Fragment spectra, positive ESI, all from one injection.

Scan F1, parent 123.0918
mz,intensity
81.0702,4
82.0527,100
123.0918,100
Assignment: C7H11N2+; most likely C7H10N2 as [M+H]+. No structure assigned. It comes off at 1147 s.

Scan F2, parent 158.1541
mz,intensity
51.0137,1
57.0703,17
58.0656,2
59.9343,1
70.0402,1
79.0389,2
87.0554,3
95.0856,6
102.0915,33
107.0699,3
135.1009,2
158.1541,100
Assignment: C9H20NO+; most likely C9H19NO as [M+H]+. No structure assigned. It comes off at 1136 s.
Annotated peaks: 57.0703 = C4H9+ | 58.0656 = C3H8N+ | 95.0856 = C7H11+ loss of C2H9NO | 102.0915 = C5H12NO+ loss of C4H8 | 158.1541 = precursor

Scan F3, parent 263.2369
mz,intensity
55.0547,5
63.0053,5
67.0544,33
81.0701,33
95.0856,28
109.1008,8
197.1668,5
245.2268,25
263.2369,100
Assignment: Composition C18H31O+; not identified further. It comes off at 1155 s.
Annotated peaks: 55.0547 = C4H7+ | 67.0544 = C5H7+ | 81.0701 = C6H9+ | 95.0856 = C7H11+ | 109.1008 = C8H13+ | 245.2268 = C18H29+ loss of H2O | 263.2369 = precursor

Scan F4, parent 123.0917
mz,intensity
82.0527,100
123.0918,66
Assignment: Composition C7H11N2+; not identified further. It comes off at 1172 s.
Possible structures for C7H10N2 [M+H]+ (probability): 7% N-prop-2-enyl-1H-pyrrol-2-amine, C=CCNc1ccc[nH]1 | 6% 5-but-3-enyl-1H-imidazole, C=CCCc1cnc[nH]1 | 87% other

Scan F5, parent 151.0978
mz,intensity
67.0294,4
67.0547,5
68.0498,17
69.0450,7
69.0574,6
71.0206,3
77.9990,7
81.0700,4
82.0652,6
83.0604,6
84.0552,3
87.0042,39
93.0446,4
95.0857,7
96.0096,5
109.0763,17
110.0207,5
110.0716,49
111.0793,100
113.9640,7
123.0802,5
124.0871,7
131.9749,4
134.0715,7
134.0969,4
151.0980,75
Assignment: Composition C7H11N4+; not identified further. It comes off at 1150 s.
Annotated peaks: 67.0294 = C3H3N2+ loss of C4H8N2 | 67.0547 = C5H7+ loss of C2H4N4 | 68.0498 = C4H6N+ loss of C3H5N3 | 69.0450 = C3H5N2+ loss of C4H6N2 | 82.0652 = C5H8N+ loss of C2H3N3 | 83.0604 = C4H7N2+ loss of C3H4N2 | 109.0763 = C6H9N2+ loss of CH2N2 | 110.0716 = C5H8N3+ loss of C2H3N | 124.0871 = C6H10N3+ loss of HCN | 134.0715 = C7H8N3+ loss of NH3 | 151.0980 = precursor

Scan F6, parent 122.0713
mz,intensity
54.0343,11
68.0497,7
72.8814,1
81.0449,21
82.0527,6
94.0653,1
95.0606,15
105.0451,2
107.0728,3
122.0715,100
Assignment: Composition C6H8N3+; not identified further. It comes off at 1167 s.
Annotated peaks: 54.0343 = C3H4N+ loss of C3H4N2 | 68.0497 = C4H6N+ loss of C2H2N2 | 81.0449 = C4H5N2+ loss of C2H3N | 95.0606 = C5H7N2+ loss of HCN | 105.0451 = C6H5N2+ loss of NH3 | 122.0715 = precursor

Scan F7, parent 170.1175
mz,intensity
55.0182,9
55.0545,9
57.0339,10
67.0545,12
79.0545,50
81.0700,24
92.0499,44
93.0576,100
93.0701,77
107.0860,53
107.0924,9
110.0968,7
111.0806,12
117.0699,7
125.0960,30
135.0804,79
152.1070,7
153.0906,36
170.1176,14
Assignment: Composition C9H16NO2+; not identified further. It comes off at 1128 s.
Annotated peaks: 55.0182 = C3H3O+ | 55.0545 = C4H7+ | 57.0339 = C3H5O+ | 67.0545 = C5H7+ | 79.0545 = C6H7+ loss of C3H9NO2 | 81.0700 = C6H9+ loss of C3H7NO2 | 92.0499 = C6H6N+ loss of C3H10O2 | 93.0576 = C6H7N+• | 93.0701 = C7H9+ loss of C2H7NO2 | 107.0860 = C8H11+ loss of CH5NO2 | 110.0968 = C7H12N+ loss of C2H4O2 | 111.0806 = C7H11O+ loss of C2H5NO | 117.0699 = C9H9+ loss of 2 H2O + NH3 | 125.0960 = C8H13O+ loss of CH3NO | 135.0804 = C9H11O+ loss of H2O + NH3 | 152.1070 = C9H14NO+ loss of H2O | 153.0906 = C9H13O2+ loss of NH3 | 170.1176 = precursor

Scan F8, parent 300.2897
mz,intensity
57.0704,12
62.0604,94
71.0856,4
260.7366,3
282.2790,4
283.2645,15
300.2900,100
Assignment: Neutral formula C18H37NO2 ([M+H]+); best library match Palmitoylethanolamide, SMILES CCCCCCCCCCCCCCCC(=O)NCCO. The spectrum does not place double bonds or branches. Belongs to Carboximidic acids and derivatives. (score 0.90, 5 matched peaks). It comes off at 1168 s.
Annotated peaks: 57.0704 = C4H9+ | 62.0604 = C2H8NO+ | 71.0856 = C5H11+ | 282.2790 = C18H36NO+ loss of H2O | 283.2645 = C18H35O2+ loss of NH3 | 300.2900 = precursor

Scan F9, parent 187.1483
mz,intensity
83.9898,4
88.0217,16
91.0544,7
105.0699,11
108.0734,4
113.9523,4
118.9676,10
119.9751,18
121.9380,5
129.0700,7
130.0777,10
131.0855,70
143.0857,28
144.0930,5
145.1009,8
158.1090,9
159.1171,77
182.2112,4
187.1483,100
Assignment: Composition C14H19+; not identified further. It comes off at 1127 s.
Annotated peaks: 91.0544 = C7H7+ loss of C7H12 | 105.0699 = C8H9+ loss of C6H10 | 129.0700 = C10H9+ loss of C4H10 | 130.0777 = C10H10+• | 131.0855 = C10H11+ loss of C4H8 | 143.0857 = C11H11+ loss of C3H8 | 145.1009 = C11H13+ loss of C3H6 | 158.1090 = C12H14+• | 159.1171 = C12H15+ loss of C2H4 | 187.1483 = precursor

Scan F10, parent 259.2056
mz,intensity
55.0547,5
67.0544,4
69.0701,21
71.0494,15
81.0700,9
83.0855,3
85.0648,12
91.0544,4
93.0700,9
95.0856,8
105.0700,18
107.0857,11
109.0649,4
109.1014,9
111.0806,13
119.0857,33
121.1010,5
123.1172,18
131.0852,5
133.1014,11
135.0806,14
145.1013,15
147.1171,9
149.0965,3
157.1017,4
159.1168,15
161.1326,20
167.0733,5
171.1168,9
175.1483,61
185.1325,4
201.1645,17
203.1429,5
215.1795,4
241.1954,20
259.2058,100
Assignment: Composition C18H27O+; not identified further. Likely class: Prenol lipids. It comes off at 1188 s.
Annotated peaks: 55.0547 = C4H7+ | 67.0544 = C5H7+ | 69.0701 = C5H9+ | 71.0494 = C4H7O+ | 81.0700 = C6H9+ | 83.0855 = C6H11+ | 85.0648 = C5H9O+ | 91.0544 = C7H7+ | 93.0700 = C7H9+ | 95.0856 = C7H11+ | 105.0700 = C8H9+ | 107.0857 = C8H11+ | 109.0649 = C7H9O+ | 109.1014 = C8H13+ | 111.0806 = C7H11O+ | 119.0857 = C9H11+ | 121.1010 = C9H13+ | 123.1172 = C9H15+ | 131.0852 = C10H11+ | 133.1014 = C10H13+ | 135.0806 = C9H11O+ | 145.1013 = C11H13+ | 147.1171 = C11H15+ | 149.0965 = C10H13O+ | 157.1017 = C12H13+ | 159.1168 = C12H15+ | 161.1326 = C12H17+ loss of C6H10O | 171.1168 = C13H15+ loss of C5H12O | 175.1483 = C13H19+ loss of C5H8O | 185.1325 = C14H17+ loss of C4H10O | 201.1645 = C15H21+ loss of C3H6O | 203.1429 = C14H19O+ loss of C4H8 | 215.1795 = C16H23+ loss of C2H4O | 241.1954 = C18H25+ loss of H2O | 259.2058 = precursor

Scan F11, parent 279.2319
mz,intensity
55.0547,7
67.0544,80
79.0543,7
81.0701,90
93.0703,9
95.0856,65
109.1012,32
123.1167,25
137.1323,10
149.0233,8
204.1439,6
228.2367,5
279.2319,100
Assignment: Composition C18H31O2+; not identified further. Likely class: Fatty Acyls. It comes off at 1159 s.
Annotated peaks: 55.0547 = C4H7+ | 67.0544 = C5H7+ | 79.0543 = C6H7+ | 81.0701 = C6H9+ | 93.0703 = C7H9+ | 95.0856 = C7H11+ | 109.1012 = C8H13+ | 123.1167 = C9H15+ | 137.1323 = C10H17+ | 279.2319 = precursor

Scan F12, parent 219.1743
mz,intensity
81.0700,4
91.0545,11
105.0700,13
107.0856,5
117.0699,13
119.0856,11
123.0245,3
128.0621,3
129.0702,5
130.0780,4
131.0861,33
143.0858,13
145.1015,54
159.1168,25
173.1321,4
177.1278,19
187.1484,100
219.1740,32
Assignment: Composition C15H23O+; not identified further. It comes off at 1143 s.
Annotated peaks: 91.0545 = C7H7+ | 105.0700 = C8H9+ | 107.0856 = C8H11+ | 117.0699 = C9H9+ | 119.0856 = C9H11+ | 131.0861 = C10H11+ loss of C5H12O | 145.1015 = C11H13+ loss of C4H10O | 159.1168 = C12H15+ loss of C3H8O | 173.1321 = C13H17+ loss of C2H6O | 177.1278 = C12H17O+ loss of C3H6 | 187.1484 = C14H19+ loss of CH4O | 219.1740 = precursor

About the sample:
Organism: Camellia sinensis
MS platform: Thermo Q-Exactive Focus
Preparation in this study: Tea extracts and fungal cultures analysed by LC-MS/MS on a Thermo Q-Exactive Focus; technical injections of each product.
This injection: factory: Hunan Yiyang Tea Factory Co. Ltd; time: 1 years storage; treatment: Fuzhuan brick tea; material: dark tea leaves
Title: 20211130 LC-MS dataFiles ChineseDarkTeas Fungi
Keywords: Chinese dark teas, fungi
